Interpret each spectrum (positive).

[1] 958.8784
strong (>30%): 95.085 [C7H11+] 573.488 [C37H65O4+] 601.519 [C39H69O4+] 659.597 [C43H79O4+] 661.613 [C43H81O4+] 663.628 [C43H83O4+] 685.613 [C45H81O4+]
medium (5-30%): 93.070 [C7H9+] 97.101 [C7H13+] 107.085 [C8H11+] 109.101 [C8H13+] 111.117 [C8H15+] 121.101 [C9H13+] 123.117 [C9H15+] 135.117 [C10H15+] 137.133 [C10H17+] 149.133 [C11H17+] 151.148 [C11H19+] 163.148 [C12H19+] 239.237 [C16H31O+] 247.242 [C18H31+] 261.221 [C18H29O+] 263.237 [C18H31O+] 265.253 [C18H33O+] 397.369 [C25H49O3+] 603.535 [C39H71O4+] 657.581 [C43H77O4+] 687.628 [C45H83O4+]
ID: Level 3: TG 58:3 | C61H112O6 | [M+NH4]+. Retention 1771 s.

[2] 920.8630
strong (>30%): 577.519 [C37H69O4+] 621.581 [C40H77O4+] 647.596 [C42H79O4+]
medium (5-30%): 95.085 [C7H11+] 97.101 [C7H13+] 109.101 [C8H13+] 111.117 [C8H15+] 121.101 [C9H13+] 123.117 [C9H15+] 135.117 [C10H15+] 137.133 [C10H17+] 239.237 [C16H31O+] 247.242 [C18H31+] 265.253 [C18H33O+] 549.487 [C35H65O4+] 563.503 [C36H67O4+] 591.534 [C38H71O4+] 605.549 [C39H73O4+] 619.565 [C40H75O4+] 633.581 [C41H77O4+] 649.613 [C42H81O4+] 661.613 [C43H81O4+] 675.628 [C44H83O4+]
weak (<5%): 149.133 [C11H17+] 151.148 [C11H19+] 521.456 607.563 635.595
ID: [M+NH4]+ of TG 55:1, C58H110O6 (rule-based lipid annotation). Retention 1777 s.

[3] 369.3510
strong (>30%): 369.351 [precursor]
medium (5-30%): 109.101 [C8H13+] 135.117 [C10H15+] 147.117 [C11H15+] 149.132 [C11H17+] 161.133 [C12H17+] 175.148 [C13H19+] 215.179 [C16H23+] 243.211 [C18H27+] 259.242 [C19H31+]
weak (<5%): 95.085 [C7H11+] 121.101 [C9H13+] 123.117 [C9H15+] 133.101 [C10H13+] 137.132 [C10H17+] 163.148 [C12H19+] 189.164 [C14H21+] 201.164 [C15H21+] 203.179 [C15H23+] 205.195 [C15H25+] 217.195 [C16H25+] 219.211 [C16H27+] 229.195 [C17H25+] 233.226 [C17H29+] 247.242 [C18H31+] 257.227 [C19H29+] 273.258 [C20H33+] 287.273 [C21H35+]
ID: Ion formula C27H45+; adduct and structure open. Class: Steroids and steroid derivatives. Confidence 1.00. Retention 1784 s.

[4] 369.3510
strong (>30%): 369.352 [precursor]
medium (5-30%): 109.101 [C8H13+] 135.117 [C10H15+] 147.117 [C11H15+] 149.133 [C11H17+] 161.133 [C12H17+] 175.148 [C13H19+] 189.164 [C14H21+] 215.180 [C16H23+] 243.211 [C18H27+] 259.242 [C19H31+]
weak (<5%): 95.085 [C7H11+] 111.117 [C8H15+] 121.101 [C9H13+] 123.117 [C9H15+] 133.101 [C10H13+] 163.148 [C12H19+] 201.164 [C15H21+] 203.180 [C15H23+] 205.195 [C15H25+] 217.195 [C16H25+] 219.211 [C16H27+] 229.195 [C17H25+] 233.227 [C17H29+] 247.242 [C18H31+] 257.227 [C19H29+] 273.258 [C20H33+] 287.274 [C21H35+]
ID: Ion formula C27H45+; adduct and structure open. Class: Steroids and steroid derivatives. Confidence 1.00. Retention 1793 s.

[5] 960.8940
strong (>30%): 603.535 [C39H71O4+] 661.613 [C43H81O4+]
medium (5-30%): 95.085 [C7H11+] 97.101 [C7H13+] 109.101 [C8H13+] 121.101 [C9H13+] 135.117 [C10H15+] 247.242 [C18H31+] 265.253 [C18H33O+] 577.520 [C37H69O4+] 687.628 [C45H83O4+]
weak (<5%): 111.117 123.117 [C9H15+] 137.133 149.133 339.290 439.236 605.550 631.566 633.581 659.596
ID: Level 3: TG 58:2 | C61H114O6 | [M+NH4]+. Sum composition; the individual chains are not resolved. Retention 1795 s.

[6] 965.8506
strong (>30%): 965.852 [precursor]
medium (5-30%): 603.535 [C39H71O4+] 625.517 [C39H70NaO4+] 661.613 662.617 683.595 684.599
weak (<5%): 95.085 [C7H11+] 97.101 [C7H13+] 109.101 [C8H13+] 121.101 135.117 247.242 265.253 [C18H33O+] 577.520 [C37H69O4+] 599.501 604.538 626.521 655.565 687.629 709.610 [C45H82NaO4+]
ID: Ion formula probably C61H114NaO6+. Retention 1797 s.

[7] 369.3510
strong (>30%): 369.352 [precursor]
medium (5-30%): 109.101 [C8H13+] 135.117 [C10H15+] 147.117 [C11H15+] 149.133 [C11H17+] 161.133 [C12H17+] 175.148 [C13H19+] 189.164 [C14H21+] 215.180 [C16H23+] 243.211 [C18H27+] 257.227 [C19H29+] 259.242 [C19H31+]
weak (<5%): 95.085 [C7H11+] 111.117 [C8H15+] 121.101 [C9H13+] 123.117 [C9H15+] 133.101 [C10H13+] 163.148 [C12H19+] 201.164 [C15H21+] 203.179 [C15H23+] 205.195 [C15H25+] 217.195 [C16H25+] 219.211 [C16H27+] 229.195 [C17H25+] 233.227 [C17H29+] 247.242 [C18H31+] 273.258 [C20H33+] 287.274 [C21H35+]
ID: Ion formula C27H45+; adduct and structure open. Class: Steroids and steroid derivatives. Confidence 1.00. Retention 1802 s.

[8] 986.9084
strong (>30%): 601.519 [C39H69O4+] 687.628 [C45H83O4+] 689.644 [C45H85O4+]
medium (5-30%): 95.085 [C7H11+] 97.101 [C7H13+] 107.085 [C8H11+] 109.101 [C8H13+] 121.101 [C9H13+] 123.117 [C9H15+] 135.117 [C10H15+] 137.133 [C10H17+] 149.132 [C11H17+] 263.237 [C18H31O+] 265.253 [C18H33O+] 425.398 [C27H53O3+]
weak (<5%): 93.070 111.116 [C8H15+] 133.101 151.148 [C11H19+] 153.127 163.148 175.148 245.227 [C18H29+] 247.242 [C18H31+] 319.263 337.272 339.288 351.364
ID: [M+NH4]+ of TG 60:3, C63H116O6 (rule-based lipid annotation). Only the total of carbons and double bonds is known. Retention 1803 s.

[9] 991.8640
strong (>30%): 991.867 [precursor]
medium (5-30%): 601.520 [C39H69O4+] 623.501 [C39H68NaO4+] 687.630 [C45H83O4+] 689.645 709.611 711.628
weak (<5%): 95.085 [C7H11+] 109.101 [C8H13+] 123.117 [C9H15+] 263.237 [C18H31O+] 265.253 [C18H33O+] 303.230 [C18H32NaO2+] 602.523 624.504 688.632 690.650 710.615 712.629
ID: C63H116NaO6+; most likely C63H116O6 as [M+Na]+. No structure assigned. Class: Glycerolipids. Confidence 0.97. Retention 1805 s.

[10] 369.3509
strong (>30%): 369.352 [precursor]
medium (5-30%): 95.085 [C7H11+] 109.101 [C8H13+] 135.117 [C10H15+] 147.117 [C11H15+] 149.133 [C11H17+] 161.133 [C12H17+] 175.148 [C13H19+] 215.180 [C16H23+] 243.211 [C18H27+] 259.242 [C19H31+]
weak (<5%): 111.117 [C8H15+] 121.101 [C9H13+] 123.117 [C9H15+] 133.101 [C10H13+] 163.148 [C12H19+] 189.164 [C14H21+] 201.164 [C15H21+] 203.180 [C15H23+] 205.195 [C15H25+] 217.196 [C16H25+] 219.211 [C16H27+] 229.195 [C17H25+] 233.226 [C17H29+] 247.242 [C18H31+] 257.226 [C19H29+] 273.258 [C20H33+] 287.273 [C21H35+]
ID: Ion formula C27H45+; adduct and structure open. Class: Steroids and steroid derivatives. Confidence 1.00. Retention 1808 s.

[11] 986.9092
strong (>30%): 601.518 [C39H69O4+] 687.629 [C45H83O4+] 689.644 [C45H85O4+]
medium (5-30%): 95.085 [C7H11+] 97.101 [C7H13+] 107.085 [C8H11+] 109.101 [C8H13+] 111.117 [C8H15+] 121.101 [C9H13+] 123.117 [C9H15+] 135.117 [C10H15+] 137.132 [C10H17+] 149.133 [C11H17+] 263.237 [C18H31O+] 265.253 [C18H33O+] 691.661 [C45H87O4+]
weak (<5%): 125.132 133.101 [C10H13+] 151.149 161.131 163.148 245.227 247.242 [C18H31+] 337.275 339.290 [C21H39O3+] 425.396 685.607 715.669
ID: Lipid: TG 60:3 (C63H116O6, [M+NH4]+). Retention 1812 s.

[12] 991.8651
strong (>30%): 623.503 [C39H68NaO4+] 709.641 711.631 [C47H83O4+]
medium (5-30%): 595.571 601.540 [C36H73O6+] 687.778 689.670 707.631 713.653 735.641
weak (<5%): 625.543 685.623 710.669
ID: Ion formula probably C63H116NaO6+. Retention 1814 s.

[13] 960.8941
strong (>30%): 95.085 [C7H11+] 109.101 [C8H13+] 439.236 575.503 [C37H67O4+] 603.532 [C39H71O4+] 659.599 [C43H79O4+] 661.613 [C43H81O4+] 663.628 [C43H83O4+] 687.628 [C45H83O4+] 689.643 [C45H85O4+] 691.518
medium (5-30%): 97.101 [C7H13+] 111.117 [C8H15+] 121.101 [C9H13+] 123.117 [C9H15+] 135.117 [C10H15+] 226.985 239.023 253.038 255.018 265.253 [C18H33O+] 421.224 425.396 491.303 547.473 [C35H63O4+] 577.520 [C37H69O4+] 655.503 673.510
ID: Ion formula C61H118NO6+; adduct and structure open. Class: Glycerolipids. Confidence 1.00. Retention 1819 s.

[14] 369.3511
strong (>30%): 369.352 [precursor]
medium (5-30%): 109.101 [C8H13+] 135.117 [C10H15+] 147.117 [C11H15+] 149.132 [C11H17+] 161.133 [C12H17+] 175.148 [C13H19+] 215.179 [C16H23+] 243.211 [C18H27+] 257.226 [C19H29+] 259.242 [C19H31+]
weak (<5%): 95.085 [C7H11+] 97.101 [C7H13+] 121.101 [C9H13+] 123.117 [C9H15+] 133.101 [C10H13+] 163.148 [C12H19+] 189.164 [C14H21+] 201.164 [C15H21+] 203.179 [C15H23+] 205.195 [C15H25+] 217.195 [C16H25+] 219.211 [C16H27+] 229.195 [C17H25+] 233.227 [C17H29+] 247.242 [C18H31+] 273.258 [C20H33+] 287.273 [C21H35+]
ID: Ion formula C27H45+; adduct and structure open. Class: Steroids and steroid derivatives. Confidence 1.00. Retention 1822 s.

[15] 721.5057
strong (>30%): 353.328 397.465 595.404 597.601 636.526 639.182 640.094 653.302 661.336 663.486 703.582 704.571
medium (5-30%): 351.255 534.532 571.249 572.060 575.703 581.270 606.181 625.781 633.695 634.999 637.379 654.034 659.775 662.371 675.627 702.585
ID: Unassigned. Retention 1824 s.

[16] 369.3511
strong (>30%): 369.352 [precursor]
medium (5-30%): 135.117 [C10H15+] 147.117 [C11H15+] 149.133 [C11H17+] 161.133 [C12H17+] 175.148 [C13H19+] 215.180 [C16H23+] 243.211 [C18H27+] 257.226 [C19H29+] 259.242 [C19H31+]
weak (<5%): 95.085 [C7H11+] 97.101 [C7H13+] 109.101 [C8H13+] 121.101 [C9H13+] 123.117 [C9H15+] 133.101 [C10H13+] 163.148 [C12H19+] 189.164 [C14H21+] 201.164 [C15H21+] 203.179 [C15H23+] 205.195 [C15H25+] 217.195 [C16H25+] 219.211 [C16H27+] 229.195 [C17H25+] 233.226 [C17H29+] 247.242 [C18H31+] 273.258 [C20H33+] 287.273 [C21H35+]
ID: Ion formula C27H45+; adduct and structure open. Class: Steroids and steroid derivatives. Confidence 1.00. Retention 1831 s.

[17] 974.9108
strong (>30%): 95.085 [C7H11+] 575.503 [C37H67O4+] 603.535 [C39H71O4+] 677.643 [C44H85O4+] 701.643 [C46H85O4+]
medium (5-30%): 97.101 [C7H13+] 109.101 [C8H13+] 111.117 [C8H15+] 121.102 [C9H13+] 123.117 [C9H15+] 135.117 [C10H15+] 137.132 [C10H17+] 263.237 [C18H31O+] 673.611 [C44H81O4+] 675.630 [C44H83O4+]
weak (<5%): 93.069 151.149 [C11H19+] 239.237 [C16H31O+] 245.226 [C18H29+] 422.784 438.748 439.417 549.309 589.518 [C38H69O4+] 636.735 703.656 841.267 920.183
ID: [M+NH4]+ of TG 59:2, C62H116O6 (rule-based lipid annotation). Retention 1832 s.

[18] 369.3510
strong (>30%): 369.351 [precursor]
medium (5-30%): 95.085 [C7H11+] 109.101 [C8H13+] 135.117 [C10H15+] 147.117 [C11H15+] 149.133 [C11H17+] 161.133 [C12H17+] 175.148 [C13H19+] 215.180 [C16H23+] 243.211 [C18H27+] 257.226 [C19H29+]
weak (<5%): 111.117 [C8H15+] 121.101 [C9H13+] 123.117 [C9H15+] 133.101 [C10H13+] 163.148 [C12H19+] 189.164 [C14H21+] 201.164 [C15H21+] 203.180 [C15H23+] 205.195 [C15H25+] 217.195 [C16H25+] 219.211 [C16H27+] 229.195 [C17H25+] 233.226 [C17H29+] 247.242 [C18H31+] 259.242 [C19H31+] 273.258 [C20H33+] 287.274 [C21H35+]
ID: Ion formula C27H45+; adduct and structure open. Class: Steroids and steroid derivatives. Confidence 1.00. Retention 1841 s.

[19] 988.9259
strong (>30%): 603.534 [C39H71O4+] 689.643 [C45H85O4+]
medium (5-30%): 95.085 [C7H11+] 97.101 [C7H13+] 109.101 [C8H13+] 121.101 [C9H13+] 135.117 [C10H15+] 265.253 [C18H33O+]
weak (<5%): 111.117 123.117 [C9H15+] 137.132 149.133 247.242 [C18H31+] 339.290 425.401 631.567 661.612
ID: triacylglycerol; TG 60:2; C63H118O6; [M+NH4]+. Retention 1845 s.

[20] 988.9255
strong (>30%): 603.535 [C39H71O4+] 689.643 [C45H85O4+]
medium (5-30%): 95.085 [C7H11+] 97.101 [C7H13+] 109.101 [C8H13+] 111.117 [C8H15+] 121.101 [C9H13+] 123.117 [C9H15+] 135.117 [C10H15+] 265.252 [C18H33O+] 575.504 [C37H67O4+] 687.627 [C45H83O4+] 691.660 [C45H87O4+] 715.661 [C47H87O4+]
weak (<5%): 107.086 137.133 [C10H17+] 149.133 151.148 247.242 [C18H31+] 263.237 339.291 425.398 631.566
ID: Level 3: TG 60:2 | C63H118O6 | [M+NH4]+. Retention 1852 s.

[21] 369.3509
strong (>30%): 369.352 [precursor]
medium (5-30%): 109.101 [C8H13+] 135.117 [C10H15+] 147.117 [C11H15+] 149.133 [C11H17+] 161.133 [C12H17+] 175.148 [C13H19+] 215.180 [C16H23+] 243.211 [C18H27+] 257.227 [C19H29+] 259.242 [C19H31+]
weak (<5%): 95.085 [C7H11+] 111.117 [C8H15+] 121.101 [C9H13+] 123.117 [C9H15+] 133.101 [C10H13+] 163.148 [C12H19+] 189.164 [C14H21+] 201.164 [C15H21+] 203.180 [C15H23+] 205.195 [C15H25+] 217.196 [C16H25+] 219.211 [C16H27+] 229.195 [C17H25+] 233.227 [C17H29+] 247.242 [C18H31+] 273.258 [C20H33+] 287.274 [C21H35+]
ID: Ion formula C27H45+; adduct and structure open. Class: Steroids and steroid derivatives. Confidence 1.00. Retention 1857 s.

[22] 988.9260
strong (>30%): 575.502 [C37H67O4+] 603.535 [C39H71O4+] 687.629 [C45H83O4+] 691.659 [C45H87O4+] 715.662 [C47H87O4+]
medium (5-30%): 95.085 [C7H11+] 97.101 [C7H13+] 109.101 [C8H13+] 111.115 123.116 [C9H15+] 135.118 229.091 259.892 263.237 [C18H31O+] 347.117 390.351 409.451 418.276 526.804 583.317 631.561 659.588 689.645 [C45H85O4+] 781.261 812.751 970.732
weak (<5%): 251.120 275.726
ID: [M+NH4]+ of TG 60:2, C63H118O6 (rule-based lipid annotation). Retention 1863 s.

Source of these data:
Sample origin: Homo sapiens
MS platform: LTQ Velos ETD
Sample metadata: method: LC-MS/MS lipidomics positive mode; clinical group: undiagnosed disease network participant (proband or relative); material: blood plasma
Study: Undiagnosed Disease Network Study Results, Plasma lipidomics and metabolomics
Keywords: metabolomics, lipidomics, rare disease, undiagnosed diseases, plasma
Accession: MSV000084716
